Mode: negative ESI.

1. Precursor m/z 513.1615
127.0765 <100> C7H11O2- | 135.0452 <26> C8H7O2- | 161.0244 <27> C9H5O3- | 171.0662 <98> C8H11O4- | 179.0349 <34> C9H7O4- | 221.0452 <17> | 281.0665 <24> | 341.0874 <13> | 351.1292 <23> | 513.1610 <49> C23H29O13- (precursor)
C23H29O13-; most likely C23H30O13 as [M-H]-. No structure assigned. Estimated probability 1.00. Collision energy 27.5.

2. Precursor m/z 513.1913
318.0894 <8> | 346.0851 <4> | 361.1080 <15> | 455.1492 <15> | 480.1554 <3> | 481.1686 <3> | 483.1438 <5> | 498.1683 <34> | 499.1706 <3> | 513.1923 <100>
Unassigned. Collision energy 27.5.

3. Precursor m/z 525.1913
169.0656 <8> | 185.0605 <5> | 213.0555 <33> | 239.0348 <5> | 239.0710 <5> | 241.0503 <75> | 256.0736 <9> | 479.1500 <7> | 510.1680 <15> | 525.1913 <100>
Unassigned. Collision energy 27.5.

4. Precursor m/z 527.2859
59.0138 <19> C2H3O2- | 71.0138 <23> C3H3O2- | 75.0088 <24> C2H3O3- | 85.0295 <26> C4H5O2- | 95.0140 <8> C5H3O2- | 99.0088 <12> C4H3O3- | 113.0245 <43> C5H5O3- | 267.0723 <9> C9H15O9- | 277.2173 <69> C18H29O2- | 527.2866 <100> C27H43O10- (precursor)
C27H43O10-; most likely C27H44O10 as [M-H]-. No structure assigned. Estimated probability 0.99. Collision energy 27.5.
Ranked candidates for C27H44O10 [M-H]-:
  CCC=CCC=CCC=CCCCCCCCC(=O)OCC(O)COC1OC(C(=O)O)C(O)C(O)C1O (in silico) 15%
  CCC=CCC=CCC=CCCCCCCCC(=O)OCC(CO)OC1OC(C(=O)O)C(O)C(O)C1O (in silico) 3%
  none of these 82%

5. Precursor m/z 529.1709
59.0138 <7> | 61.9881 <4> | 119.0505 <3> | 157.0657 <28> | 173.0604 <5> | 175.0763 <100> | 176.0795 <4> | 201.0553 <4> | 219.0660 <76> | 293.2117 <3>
Unassigned. Collision energy 27.5.

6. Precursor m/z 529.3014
59.0137 <16> C2H3O2- | 71.0138 <9> C3H3O2- | 89.0244 <9> C3H5O3- | 101.0243 <10> C4H5O3- | 161.0454 <4> | 235.1702 <49> C15H23O2- | 253.0927 <39> C9H17O8- | 275.2014 <61> | 293.2122 <100> C18H29O3- | 294.2149 <5>
Ion formula C27H45O10-; adduct and structure open. Estimated probability 1.00. Collision energy 27.5.

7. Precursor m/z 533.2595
59.0137 <100> C2H3O2- | 71.0138 <78> C3H3O2- | 85.0294 <23> C4H5O2- | 89.0244 <83> C3H5O3- | 96.9601 <15> | 101.0244 <52> C4H5O3- | 113.0244 <34> C5H5O3- | 119.0349 <40> C4H7O4- | 179.0557 <15> | 533.2596 <85> C25H41O12- (precursor)
C25H41O12-; most likely C25H42O12 as [M-H]-. No structure assigned. Estimated probability 0.98. Collision energy 27.5.

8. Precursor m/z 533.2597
59.0138 <100> C2H3O2- | 71.0138 <69> C3H3O2- | 85.0295 <13> C4H5O2- | 89.0244 <89> C3H5O3- | 101.0244 <39> C4H5O3- | 113.0245 <28> C5H5O3- | 119.0350 <39> C4H7O4- | 161.0457 <9> C6H9O5- | 179.0561 <16> C6H11O6- | 533.2601 <9> C25H41O12- (precursor)
C25H41O12-; most likely C25H42O12 as [M-H]-. No structure assigned. Estimated probability 0.98. Collision energy 27.5.

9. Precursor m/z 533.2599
59.0138 <100> C2H3O2- | 71.0138 <67> C3H3O2- | 85.0295 <10> C4H5O2- | 89.0244 <93> C3H5O3- | 101.0244 <25> C4H5O3- | 113.0245 <26> C5H5O3- | 119.0350 <29> C4H7O4- | 143.0348 <6> C6H7O4- | 161.0454 <6> C6H9O5- | 179.0560 <15> C6H11O6-
C25H41O12-; most likely C25H42O12 as [M-H]-. No structure assigned. Estimated probability 0.98. Collision energy 27.5.

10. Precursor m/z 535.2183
59.0138 <100> C2H3O2- | 71.0138 <7> C3H3O2- | 109.0660 <6> C7H9O- | 161.1335 <12> C12H17- | 187.1128 <6> C13H15O- | 205.1237 <6> C13H17O2- | 207.1025 <17> C12H15O3- | 223.1339 <97> C13H19O3- | 267.1236 <54> | 535.2183 <52> C27H35O11- (precursor)
C27H35O11-; most likely C27H36O11 as [M-H]-. No structure assigned. Estimated probability 0.98. Collision energy 27.5.

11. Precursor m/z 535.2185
57.0345 <10> C3H5O- | 59.0138 <100> C2H3O2- | 161.0973 <7> C11H13O- | 161.1334 <18> C12H17- | 163.1129 <11> C11H15O- | 187.1130 <9> C13H15O- | 207.1025 <25> C12H15O3- | 223.1339 <58> C13H19O3- | 267.1237 <82> | 535.2184 <82> C27H35O11- (precursor)
C27H35O11-; most likely C27H36O11 as [M-H]-. No structure assigned. Estimated probability 0.98. Collision energy 27.5.

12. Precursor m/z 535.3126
59.0138 <100> C2H3O2- | 61.9883 <30> | 71.0138 <67> C3H3O2- | 85.0294 <23> C4H5O2- | 89.0244 <62> C3H5O3- | 101.0244 <46> C4H5O3- | 113.0245 <28> C5H5O3- | 119.0350 <26> C4H7O4- | 373.2596 <24> C20H37O6- loss of C6H10O5 | 535.3139 <77> C26H47O11- (precursor)
Ion formula C26H47O11-; adduct and structure open. Estimated probability 0.99. Collision energy 27.5.

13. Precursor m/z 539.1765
59.0137 <5> C2H3O2- | 119.0503 <16> C8H7O- | 127.0764 <96> C7H11O2- | 145.0294 <22> C9H5O2- | 163.0400 <12> C9H7O3- | 171.0661 <100> C8H11O4- | 187.0397 <11> C11H7O3- | 205.0500 <7> | 367.1031 <7> | 539.1763 <22> C25H31O13- (precursor)
C25H31O13-; most likely C25H32O13 as [M-H]-. No structure assigned. Estimated probability 0.98. Collision energy 27.5.

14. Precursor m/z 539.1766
59.0138 <5> C2H3O2- | 117.0346 <8> C8H5O- | 119.0502 <12> C8H7O- | 127.0765 <86> C7H11O2- | 145.0295 <33> C9H5O2- | 163.0401 <9> C9H7O3- | 171.0662 <100> C8H11O4- | 187.0400 <13> C11H7O3- | 367.1034 <5> | 539.1760 <21> C25H31O13- (precursor)
C25H31O13-; most likely C25H32O13 as [M-H]-. No structure assigned. Estimated probability 0.98. Collision energy 27.5.

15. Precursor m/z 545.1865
59.0138 <13> C2H3O2- | 75.0087 <24> C2H3O3- | 99.0816 <34> C6H11O- | 105.0193 <100> C3H5O4- | 123.0452 <44> C7H7O2- | 127.0764 <43> C7H11O2- | 129.0558 <63> C6H9O3- | 153.0556 <13> C8H9O3- | 285.0977 <13> | 545.1868 <25> C24H33O14- (precursor)
C24H33O14-; most likely C24H34O14 as [M-H]-. No structure assigned. Estimated probability 0.97. Collision energy 27.5.

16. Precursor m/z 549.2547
59.0138 <74> C2H3O2- | 71.0138 <67> C3H3O2- | 85.0295 <29> C4H5O2- | 89.0244 <47> C3H5O3- | 101.0244 <67> C4H5O3- | 113.0244 <42> C5H5O3- | 119.0350 <22> C4H7O4- | 161.0455 <34> C6H9O5- | 387.2019 <26> | 549.2548 <100> C25H41O13- (precursor)
Ion formula C25H41O13-; adduct and structure open. Estimated probability 1.00. Collision energy 27.5.

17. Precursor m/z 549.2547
59.0138 <100> C2H3O2- | 71.0138 <64> C3H3O2- | 85.0295 <15> C4H5O2- | 89.0245 <78> C3H5O3- | 101.0244 <39> C4H5O3- | 113.0245 <27> C5H5O3- | 119.0350 <36> C4H7O4- | 161.0456 <12> C6H9O5- | 179.0560 <15> C6H11O6- | 549.2550 <46> C25H41O13- (precursor)
Ion formula C25H41O13-; adduct and structure open. Estimated probability 1.00. Collision energy 27.5.

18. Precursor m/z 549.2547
59.0138 <100> C2H3O2- | 71.0138 <87> C3H3O2- | 89.0244 <88> C3H5O3- | 101.0244 <50> C4H5O3- | 113.0244 <35> C5H5O3- | 119.0349 <35> C4H7O4- | 161.0454 <27> C6H9O5- | 179.0561 <27> C6H11O6- | 387.2021 <39> | 549.2546 <33> C25H41O13- (precursor)
Ion formula C25H41O13-; adduct and structure open. Estimated probability 1.00. Collision energy 27.5.

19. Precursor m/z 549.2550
59.0138 <100> C2H3O2- | 71.0138 <63> C3H3O2- | 85.0295 <13> C4H5O2- | 89.0244 <75> C3H5O3- | 101.0244 <37> C4H5O3- | 113.0245 <30> C5H5O3- | 119.0350 <35> C4H7O4- | 161.0455 <14> C6H9O5- | 179.0559 <15> C6H11O6- | 549.2550 <43> C25H41O13- (precursor)
C25H41O13-; most likely C25H42O13 as [M-H]-. No structure assigned. Estimated probability 0.97. Collision energy 27.5.

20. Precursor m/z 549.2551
59.0138 <68> C2H3O2- | 71.0138 <59> C3H3O2- | 85.0295 <19> C4H5O2- | 89.0244 <43> C3H5O3- | 101.0244 <39> C4H5O3- | 113.0245 <26> C5H5O3- | 119.0350 <20> C4H7O4- | 161.0455 <14> C6H9O5- | 387.2019 <18> | 549.2547 <100> C25H41O13- (precursor)
C25H41O13-; most likely C25H42O13 as [M-H]-. No structure assigned. Estimated probability 0.97. Collision energy 27.5.

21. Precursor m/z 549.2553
59.0138 <100> C2H3O2- | 71.0138 <72> C3H3O2- | 85.0295 <16> C4H5O2- | 89.0244 <82> C3H5O3- | 101.0244 <41> C4H5O3- | 113.0245 <29> C5H5O3- | 119.0350 <39> C4H7O4- | 161.0454 <14> C6H9O5- | 179.0560 <17> C6H11O6- | 549.2549 <52> C25H41O13- (precursor)
C25H41O13-; most likely C25H42O13 as [M-H]-. No structure assigned. Estimated probability 0.97. Collision energy 27.5.

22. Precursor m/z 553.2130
59.0138 <69> C2H3O2- | 71.0138 <49> C3H3O2- | 75.0087 <33> C2H3O3- | 99.0816 <65> C6H11O- | 127.0765 <100> C7H11O2- | 129.0558 <44> C6H9O3- | 135.0300 <89> C4H7O5- | 153.0558 <76> C8H9O3- | 435.1866 <81> | 553.2144 <31> C23H37O15- (precursor)
C23H37O15-; most likely C23H38O15 as [M-H]-. No structure assigned. Estimated probability 0.95. Collision energy 27.5.

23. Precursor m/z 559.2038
99.0815 <35> C6H11O- | 123.0452 <100> C7H7O2- | 127.0764 <54> C7H11O2- | 129.0557 <18> C6H9O3- | 153.0556 <55> C8H9O3- | 161.0453 <8> C6H9O5- | 171.0661 <12> C8H11O4- | 285.0975 <18> | 327.0871 <10> | 457.1708 <14>
Ion formula C25H35O14-; adduct and structure open. Estimated probability 0.99. Collision energy 27.5.

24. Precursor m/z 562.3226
59.0138 <15> C2H3O2- | 71.0138 <12> C3H3O2- | 74.0247 <54> C2H4NO2- | 85.0295 <5> C4H5O2- | 89.0244 <4> C3H5O3- | 101.0244 <7> C4H5O3- | 104.0353 <9> C3H6NO3- | 208.1706 <6> C13H22NO- | 532.3124 <17> | 562.3227 <100> C27H48NO11- (precursor)
C27H48NO11-; most likely C27H49NO11 as [M-H]-. No structure assigned. Class: Fatty Acyls. Estimated probability 0.99. Collision energy 27.5.

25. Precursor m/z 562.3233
59.0138 <26> C2H3O2- | 61.9883 <8> | 71.0139 <15> C3H3O2- | 74.0248 <47> C2H4NO2- | 85.0296 <7> C4H5O2- | 101.0246 <9> C4H5O3- | 127.0766 <14> C7H11O2- | 171.0664 <15> C8H11O4- | 532.3130 <14> C26H46NO10- loss of CH2O | 562.3231 <100> C27H48NO11- (precursor)
Ion formula C27H48NO11-; adduct and structure open. Estimated probability 1.00. Collision energy 27.5.

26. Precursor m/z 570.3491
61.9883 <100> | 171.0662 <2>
Unassigned. Collision energy 27.5.

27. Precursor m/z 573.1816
71.0138 <33> C3H3O2- | 99.0816 <34> C6H11O- | 123.0452 <100> C7H7O2- | 127.0764 <48> C7H11O2- | 129.0558 <52> C6H9O3- | 133.0506 <31> C5H9O4- | 153.0557 <44> C8H9O3- | 285.0978 <26> | 401.1082 <14> | 457.1715 <20> C21H29O11- loss of C4H4O4
C25H33O15-; most likely C25H34O15 as [M-H]-. No structure assigned. Estimated probability 0.99. Collision energy 27.5.

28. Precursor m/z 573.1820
71.0138 <16> C3H3O2- | 99.0815 <38> C6H11O- | 115.0037 <11> C4H3O4- | 123.0452 <100> C7H7O2- | 127.0764 <56> C7H11O2- | 129.0557 <19> C6H9O3- | 153.0556 <64> C8H9O3- | 171.0661 <13> C8H11O4- | 285.0974 <22> | 457.1715 <28> C21H29O11- loss of C4H4O4
C25H33O15-; most likely C25H34O15 as [M-H]-. No structure assigned. Estimated probability 0.99. Collision energy 27.5.

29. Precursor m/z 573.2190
89.0244 <27> C3H5O3- | 99.0816 <42> C6H11O- | 123.0452 <100> C7H7O2- | 127.0765 <53> C7H11O2- | 129.0558 <44> C6H9O3- | 153.0556 <45> C8H9O3- | 171.0662 <14> C8H11O4- | 285.0979 <23> C13H17O7- | 457.1714 <11> | 573.2190 <12> C26H37O14- (precursor)
C26H37O14-; most likely C26H38O14 as [M-H]-. No structure assigned. Estimated probability 1.00. Collision energy 27.5.

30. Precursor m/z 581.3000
71.0137 <6> C3H3O2- | 78.9859 <5> CH3O2S- | 79.9574 <8> | 80.9652 <60> HO3S- | 94.9809 <13> CH3O3S- | 148.9913 <5> C4H5O4S- | 152.9863 <6> C3H5O5S- | 164.9861 <10> C4H5O5S- | 225.0072 <15> C6H9O7S- | 581.2997 <100> C27H49O11S- (precursor)
C27H49O11S-; most likely C27H50O11S as [M-H]-. No structure assigned. Class: Glycerolipids. Estimated probability 0.99. Collision energy 27.5.

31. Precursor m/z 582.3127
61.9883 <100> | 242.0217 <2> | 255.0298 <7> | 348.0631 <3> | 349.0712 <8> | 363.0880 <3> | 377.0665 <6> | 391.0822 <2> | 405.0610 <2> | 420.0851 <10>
Unknown. Collision energy 27.5.

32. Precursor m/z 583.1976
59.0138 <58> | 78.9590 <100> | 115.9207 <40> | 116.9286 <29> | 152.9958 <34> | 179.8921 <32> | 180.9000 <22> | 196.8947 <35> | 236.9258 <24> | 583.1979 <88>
Unassigned. Collision energy 27.5.

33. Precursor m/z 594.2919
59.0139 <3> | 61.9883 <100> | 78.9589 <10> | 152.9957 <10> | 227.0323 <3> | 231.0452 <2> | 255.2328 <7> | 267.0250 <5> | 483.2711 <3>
Unknown. Collision energy 27.5.

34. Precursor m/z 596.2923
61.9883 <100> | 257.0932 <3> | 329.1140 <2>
Not annotated. Collision energy 27.5.

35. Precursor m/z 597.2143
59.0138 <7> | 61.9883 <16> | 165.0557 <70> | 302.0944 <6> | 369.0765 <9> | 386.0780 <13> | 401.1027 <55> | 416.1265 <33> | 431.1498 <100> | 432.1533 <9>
No confident match or formula. Collision energy 27.5.

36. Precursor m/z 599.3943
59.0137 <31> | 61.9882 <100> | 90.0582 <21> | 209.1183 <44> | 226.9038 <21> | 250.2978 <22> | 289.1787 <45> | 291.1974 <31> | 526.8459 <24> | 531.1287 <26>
Unknown. Collision energy 27.5.

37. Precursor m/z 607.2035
59.0138 <14> C2H3O2- | 71.0138 <12> C3H3O2- | 85.0295 <8> C4H5O2- | 99.0087 <9> C4H3O3- | 113.0244 <10> C5H5O3- | 143.0349 <7> C6H7O4- | 198.0683 <11> C13H10O2-• | 226.0633 <83> C14H10O3-• | 241.0868 <100> C15H13O3- | 242.0902 <5>
C29H35O14-; most likely C29H36O14 as [M-H]-. No structure assigned. Estimated probability 0.97. Collision energy 27.5.

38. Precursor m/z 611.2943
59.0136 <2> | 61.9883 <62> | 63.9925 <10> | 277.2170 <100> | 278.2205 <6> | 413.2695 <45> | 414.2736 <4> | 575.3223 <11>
Unassigned. Collision energy 27.5.

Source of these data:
Study organism: Bletilla striata
MS platform: Q Exactive
Study: Reference metabolome of Bletilla striata, several tissues, redundant spectra removed
